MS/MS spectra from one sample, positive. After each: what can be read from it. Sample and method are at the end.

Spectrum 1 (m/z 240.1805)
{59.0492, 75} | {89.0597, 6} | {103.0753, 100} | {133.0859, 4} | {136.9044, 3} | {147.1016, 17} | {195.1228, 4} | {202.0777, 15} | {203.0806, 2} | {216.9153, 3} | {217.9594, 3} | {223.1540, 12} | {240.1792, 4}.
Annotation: Peaks explained: 147.1016 C7H15O3+, 103.0753 C5H11O2+, 59.0492 C3H7O+. Tetraglyme, COCCOCCOCCOCCOC; C10H22O5, [M+NH4]+. No standard was run. Likely class: Organooxygen compounds. (p = 0.98). Eluted at 3.3 min.
Candidates for C10H22O5 [M+NH4]+, with the chance of each: Tetraglyme, COCCOCCOCCOCCOC: 0.98 | other: 0.02

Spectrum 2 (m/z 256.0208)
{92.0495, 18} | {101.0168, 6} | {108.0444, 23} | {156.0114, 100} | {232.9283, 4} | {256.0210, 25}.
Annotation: Assigned ions: 156.0114 C6H6NO2S+, 108.0444 C6H6NO+, 101.0168 C3H5N2S+, 92.0495 C6H6N+. Sulfathiazole, Nc1ccc(S(=O)(=O)Nc2nccs2)cc1; C9H9N3O2S2, [M+H]+. No standard was run. Likely class: Benzene and substituted derivatives. (p = 0.97). Eluted at 3.3 min.
Candidates for C9H9N3O2S2 [M+H]+, with the chance of each: Sulfathiazole, Nc1ccc(S(=O)(=O)Nc2nccs2)cc1: 0.97 | other: 0.03

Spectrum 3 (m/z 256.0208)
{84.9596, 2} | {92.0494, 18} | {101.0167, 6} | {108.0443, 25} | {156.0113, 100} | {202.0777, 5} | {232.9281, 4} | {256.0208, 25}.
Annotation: Fragments: 156.0113 C6H6NO2S+, 108.0443 C6H6NO+, 101.0167 C3H5N2S+, 92.0494 C6H6N+. Putatively Sulfathiazole (C9H9N3O2S2, [M+H]+): Nc1ccc(S(=O)(=O)Nc2nccs2)cc1. Belongs to Benzenoids / Benzene and substituted derivatives. Eluted at 3.4 min.

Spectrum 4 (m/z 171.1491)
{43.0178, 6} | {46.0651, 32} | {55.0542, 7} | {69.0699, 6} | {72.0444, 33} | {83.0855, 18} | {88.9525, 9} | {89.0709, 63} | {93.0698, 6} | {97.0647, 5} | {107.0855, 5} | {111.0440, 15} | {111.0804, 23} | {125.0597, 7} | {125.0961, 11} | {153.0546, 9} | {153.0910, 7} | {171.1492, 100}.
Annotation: Assigned ions: 89.0709 C3H9N2O+, 72.0444 C3H6NO+, 46.0651 C2H8N+. Likely formula C9H18N2O ([M+H]+, ion C9H19N2O+). (p = 0.95). Eluted at 2.9 min.
Candidates for C9H18N2O [M+H]+, with the chance of each: 3-Cyclohexyl-1,1-dimethylurea, CN(C)C(=O)NC1CCCCC1: 0.38 | other: 0.62

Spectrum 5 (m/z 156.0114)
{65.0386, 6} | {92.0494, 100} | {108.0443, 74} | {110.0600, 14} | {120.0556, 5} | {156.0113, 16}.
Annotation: Fragment formulas: 108.0443 C6H6NO+, 92.0494 C6H6N+, 65.0386 C5H5+. The ion is C6H6NO2S+. Likely class: Benzene and substituted derivatives. (p = 1.00). Eluted at 3.0 min.

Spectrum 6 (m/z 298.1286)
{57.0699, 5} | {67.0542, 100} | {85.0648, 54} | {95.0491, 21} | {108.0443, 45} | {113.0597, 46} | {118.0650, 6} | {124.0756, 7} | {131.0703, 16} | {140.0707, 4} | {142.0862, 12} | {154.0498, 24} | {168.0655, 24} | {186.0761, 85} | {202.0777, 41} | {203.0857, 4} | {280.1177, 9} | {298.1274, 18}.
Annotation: Peaks explained: 186.0761 C8H12NO4+, 113.0597 C6H9O2+, 85.0648 C5H9O+, 67.0542 C5H7+. The ion is C14H20NO6+. (p = 1.00). Eluted at 3.2 min.

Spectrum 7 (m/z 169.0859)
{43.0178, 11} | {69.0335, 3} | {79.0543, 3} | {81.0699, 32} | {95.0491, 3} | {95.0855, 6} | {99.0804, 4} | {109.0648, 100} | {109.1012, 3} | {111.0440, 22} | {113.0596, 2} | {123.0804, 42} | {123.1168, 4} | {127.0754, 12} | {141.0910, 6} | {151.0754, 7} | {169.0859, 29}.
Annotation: Main product ions: 151.0754 C9H11O2+, 127.0754 C7H11O2+, 111.0440 C6H7O2+, 109.0648 C7H9O+, 81.0699 C6H9+, 43.0178 C2H3O+. The ion is C9H13O3+. (p = 1.00). Eluted at 3.0 min.

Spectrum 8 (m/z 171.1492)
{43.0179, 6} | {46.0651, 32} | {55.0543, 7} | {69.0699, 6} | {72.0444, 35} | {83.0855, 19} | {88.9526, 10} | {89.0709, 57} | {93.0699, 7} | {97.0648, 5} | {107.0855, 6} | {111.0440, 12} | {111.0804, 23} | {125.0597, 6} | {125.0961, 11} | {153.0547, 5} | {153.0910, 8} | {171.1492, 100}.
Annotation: Main product ions: 111.0804 C7H11O+, 89.0709 C3H9N2O+, 72.0444 C3H6NO+, 46.0651 C2H8N+. Likely formula C9H18N2O ([M+H]+, ion C9H19N2O+). (p = 0.95). Eluted at 3.4 min.
Candidates for C9H18N2O [M+H]+, with the chance of each: 3-Cyclohexyl-1,1-dimethylurea, CN(C)C(=O)NC1CCCCC1: 0.38 | other: 0.62

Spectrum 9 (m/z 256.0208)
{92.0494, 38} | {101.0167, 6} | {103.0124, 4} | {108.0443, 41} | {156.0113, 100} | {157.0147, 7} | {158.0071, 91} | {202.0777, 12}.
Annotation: Sulfathiazole, Nc1ccc(S(=O)(=O)Nc2nccs2)cc1; C9H9N3O2S2, [M+H]+. No standard was run. Likely class: Benzene and substituted derivatives. (p = 0.91). Eluted at 3.1 min.
Candidates for C9H9N3O2S2 [M+H]+, with the chance of each: Sulfathiazole, Nc1ccc(S(=O)(=O)Nc2nccs2)cc1: 0.91 | other: 0.09

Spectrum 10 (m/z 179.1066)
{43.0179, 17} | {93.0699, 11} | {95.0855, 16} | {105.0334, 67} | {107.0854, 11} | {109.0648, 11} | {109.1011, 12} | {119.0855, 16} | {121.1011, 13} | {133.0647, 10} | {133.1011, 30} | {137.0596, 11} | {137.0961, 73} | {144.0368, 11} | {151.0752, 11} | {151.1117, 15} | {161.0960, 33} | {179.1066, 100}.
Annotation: Assigned ions: 161.0960 C11H13O+, 133.1011 C10H13+, 105.0334 C7H5O+. The ion is C11H15O2+. Likely class: Organooxygen compounds. (p = 1.00). Eluted at 3.5 min.

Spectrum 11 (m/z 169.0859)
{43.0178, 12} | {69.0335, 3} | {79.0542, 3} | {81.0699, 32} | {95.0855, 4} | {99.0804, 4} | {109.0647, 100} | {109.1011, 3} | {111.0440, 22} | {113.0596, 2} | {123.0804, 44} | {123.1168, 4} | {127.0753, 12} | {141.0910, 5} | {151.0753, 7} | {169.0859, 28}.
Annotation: Fragments: 127.0753 C7H11O2+, 111.0440 C6H7O2+, 109.0647 C7H9O+, 81.0699 C6H9+. The ion is C9H13O3+. (p = 1.00). Eluted at 3.5 min.

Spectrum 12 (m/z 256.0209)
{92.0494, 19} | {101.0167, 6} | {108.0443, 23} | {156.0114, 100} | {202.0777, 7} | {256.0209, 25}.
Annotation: Fragment formulas: 156.0114 C6H6NO2S+, 108.0443 C6H6NO+. [M+H]+, C9H9N3O2S2, Nc1ccc(S(=O)(=O)Nc2nccs2)cc1, Sulfathiazole [level 2]. Belongs to Benzenoids > Benzene and substituted derivatives. Eluted at 3.2 min.

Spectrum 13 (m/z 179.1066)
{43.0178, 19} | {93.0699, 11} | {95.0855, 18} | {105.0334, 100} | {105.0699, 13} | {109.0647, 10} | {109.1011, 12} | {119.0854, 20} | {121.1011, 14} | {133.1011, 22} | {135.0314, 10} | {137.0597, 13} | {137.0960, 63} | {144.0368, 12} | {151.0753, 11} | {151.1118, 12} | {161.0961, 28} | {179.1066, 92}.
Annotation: Assigned ions: 161.0961 C11H13O+, 105.0334 C7H5O+. The ion is C11H15O2+. (p = 1.00). Eluted at 3.3 min.

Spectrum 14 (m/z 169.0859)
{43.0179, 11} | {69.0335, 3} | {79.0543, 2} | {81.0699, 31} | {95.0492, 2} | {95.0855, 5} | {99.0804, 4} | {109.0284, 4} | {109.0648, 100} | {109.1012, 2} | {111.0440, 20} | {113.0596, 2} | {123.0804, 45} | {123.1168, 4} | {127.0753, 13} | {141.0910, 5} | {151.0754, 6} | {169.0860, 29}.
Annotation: Peaks explained: 111.0440 C6H7O2+, 109.0648 C7H9O+, 81.0699 C6H9+. The ion is C9H13O3+. (p = 1.00). Eluted at 3.3 min.

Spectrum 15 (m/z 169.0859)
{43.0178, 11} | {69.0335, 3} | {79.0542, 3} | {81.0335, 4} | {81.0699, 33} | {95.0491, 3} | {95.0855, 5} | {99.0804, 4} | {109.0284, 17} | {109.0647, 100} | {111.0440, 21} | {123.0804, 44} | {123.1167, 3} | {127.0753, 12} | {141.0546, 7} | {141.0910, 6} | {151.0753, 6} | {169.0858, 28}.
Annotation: Fragments: 127.0753 C7H11O2+, 111.0440 C6H7O2+, 109.0647 C7H9O+, 109.0284 C6H5O2+, 81.0699 C6H9+, 43.0178 C2H3O+. The ion is C9H13O3+. (p = 1.00). Eluted at 3.1 min.

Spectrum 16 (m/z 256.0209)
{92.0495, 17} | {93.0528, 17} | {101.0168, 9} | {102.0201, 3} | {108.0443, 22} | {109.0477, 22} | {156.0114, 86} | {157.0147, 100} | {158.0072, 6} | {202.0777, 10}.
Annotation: Sulfathiazole, Nc1ccc(S(=O)(=O)Nc2nccs2)cc1 or a close isomer (C9H9N3O2S2, [M+H]+). Likely class: Benzene and substituted derivatives. (p = 0.99). Eluted at 3.1 min.
Candidates for C9H9N3O2S2 [M+H]+, with the chance of each: Sulfathiazole, Nc1ccc(S(=O)(=O)Nc2nccs2)cc1: 0.47 | other: 0.53

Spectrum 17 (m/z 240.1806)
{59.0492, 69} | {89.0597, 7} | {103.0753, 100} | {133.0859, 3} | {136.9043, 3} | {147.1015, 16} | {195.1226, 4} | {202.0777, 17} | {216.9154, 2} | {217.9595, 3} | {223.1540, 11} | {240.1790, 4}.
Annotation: Fragments: 223.1540 C10H23O5+, 147.1015 C7H15O3+, 103.0753 C5H11O2+, 59.0492 C3H7O+. Tetraglyme, COCCOCCOCCOCCOC; C10H22O5, [M+NH4]+. No standard was run. Likely class: Organooxygen compounds. (p = 0.98). Eluted at 3.5 min.
Candidates for C10H22O5 [M+NH4]+, with the chance of each: Tetraglyme, COCCOCCOCCOCCOC: 0.98 | other: 0.02

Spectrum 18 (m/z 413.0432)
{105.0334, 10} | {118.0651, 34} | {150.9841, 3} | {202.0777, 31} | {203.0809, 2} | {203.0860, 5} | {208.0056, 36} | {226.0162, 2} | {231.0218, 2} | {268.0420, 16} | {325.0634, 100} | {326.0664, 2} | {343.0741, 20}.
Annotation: Unassigned. Eluted at 3.2 min.

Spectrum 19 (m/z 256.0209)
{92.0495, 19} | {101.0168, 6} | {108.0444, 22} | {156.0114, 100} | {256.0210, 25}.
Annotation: The ion is C9H10N3O2S2+. Likely class: Benzene and substituted derivatives. (p = 1.00). Eluted at 3.0 min.

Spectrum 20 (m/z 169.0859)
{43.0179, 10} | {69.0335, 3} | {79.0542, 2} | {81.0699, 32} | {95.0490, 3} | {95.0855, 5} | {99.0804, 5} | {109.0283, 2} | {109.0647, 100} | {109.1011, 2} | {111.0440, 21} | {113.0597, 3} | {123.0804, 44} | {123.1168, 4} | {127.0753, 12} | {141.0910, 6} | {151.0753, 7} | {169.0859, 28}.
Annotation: Peaks explained: 127.0753 C7H11O2+, 111.0440 C6H7O2+, 109.0647 C7H9O+, 81.0699 C6H9+. The ion is C9H13O3+. (p = 1.00). Eluted at 3.4 min.

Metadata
Run type: pooled QC
Method: laboratory 19
Dataset: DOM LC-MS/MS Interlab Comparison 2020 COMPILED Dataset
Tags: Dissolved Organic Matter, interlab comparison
